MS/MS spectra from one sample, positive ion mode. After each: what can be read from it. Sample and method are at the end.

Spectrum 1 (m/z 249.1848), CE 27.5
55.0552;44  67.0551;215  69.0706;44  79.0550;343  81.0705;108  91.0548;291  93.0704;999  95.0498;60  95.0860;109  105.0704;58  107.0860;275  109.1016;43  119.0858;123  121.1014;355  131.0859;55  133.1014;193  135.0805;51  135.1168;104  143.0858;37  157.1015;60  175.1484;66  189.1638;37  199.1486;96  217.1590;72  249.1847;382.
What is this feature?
The ion is C16H25O2+.
Assigned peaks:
  55.0552 C4H7+
  67.0551 C5H7+
  69.0706 C5H9+
  79.0550 C6H7+
  81.0705 C6H9+
  91.0548 C7H7+
  93.0704 C7H9+
  95.0498 C6H7O+
  95.0860 C7H11+
  105.0704 C8H9+
  107.0860 C8H11+
  109.1016 C8H13+
  119.0858 C9H11+
  121.1014 C9H13+
  131.0859 C10H11+
  133.1014 C10H13+
  135.0805 C9H11O+
  135.1168 C10H15+
  175.1484 C13H19+ (C3H6O2 lost)
  199.1486 C15H19+ (CH6O2 lost)
  217.1590 C15H21O+ (CH4O lost)
  249.1847 C16H25O2+ (precursor)

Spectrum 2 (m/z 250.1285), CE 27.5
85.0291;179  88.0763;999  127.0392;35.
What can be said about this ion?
Ion C10H20NO6+, likely [M+H]+ of C10H19NO6; structure open.
Candidates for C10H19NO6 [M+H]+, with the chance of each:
  2-(hydroxymethyl)-6-morpholin-4-yloxane-3,4,5-triol, OCC1OC(N2CCOCC2)C(O)C(O)C1O 0.09
  N-[3,4,5-trihydroxy-6-(hydroxymethyl)oxan-2-yl]butanamide, CCCC(=O)NC1OC(CO)C(O)C(O)C1O 0.03
  not listed 0.88
Assigned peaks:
  85.0291 C4H5O2+
  88.0763 C4H10NO+

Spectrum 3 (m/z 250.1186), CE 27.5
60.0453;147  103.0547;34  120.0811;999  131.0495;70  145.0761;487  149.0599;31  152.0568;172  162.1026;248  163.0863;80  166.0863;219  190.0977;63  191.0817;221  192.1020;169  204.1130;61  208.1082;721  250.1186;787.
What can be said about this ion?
Ion C12H16N3O3+, likely [M+H]+ of C12H15N3O3; structure open. Likely class: Carboxylic acids and derivatives.
Candidates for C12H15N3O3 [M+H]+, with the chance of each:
  CC(=O)NC(=N)NC(Cc1ccccc1)C(=O)O (in silico) 0.21
  CC(=O)N(C(=N)N)C(Cc1ccccc1)C(=O)O (in silico) 0.03
  not listed 0.76
Assigned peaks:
  60.0453 C2H6NO+
  120.0811 C8H10N+
  131.0495 C9H7O+
  145.0761 C9H9N2+
  162.1026 C9H12N3+ (C3H4O3 lost)
  163.0863 C9H11N2O+ (C3H5NO2 lost)
  166.0863 C9H12NO2+ (C3H4N2O lost)
  190.0977 C10H12N3O+ (C2H4O2 lost)
  191.0817 C10H11N2O2+ (C2H5NO lost)
  192.1020 C11H14NO2+ (CH2N2O lost)
  204.1130 C11H14N3O+ (CH2O2 lost)
  208.1082 C10H14N3O2+ (C2H2O lost)
  250.1186 C12H16N3O3+ (precursor)

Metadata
Source given for the study: Astragalus membranaceus
MS platform: Q Exactive
Dataset: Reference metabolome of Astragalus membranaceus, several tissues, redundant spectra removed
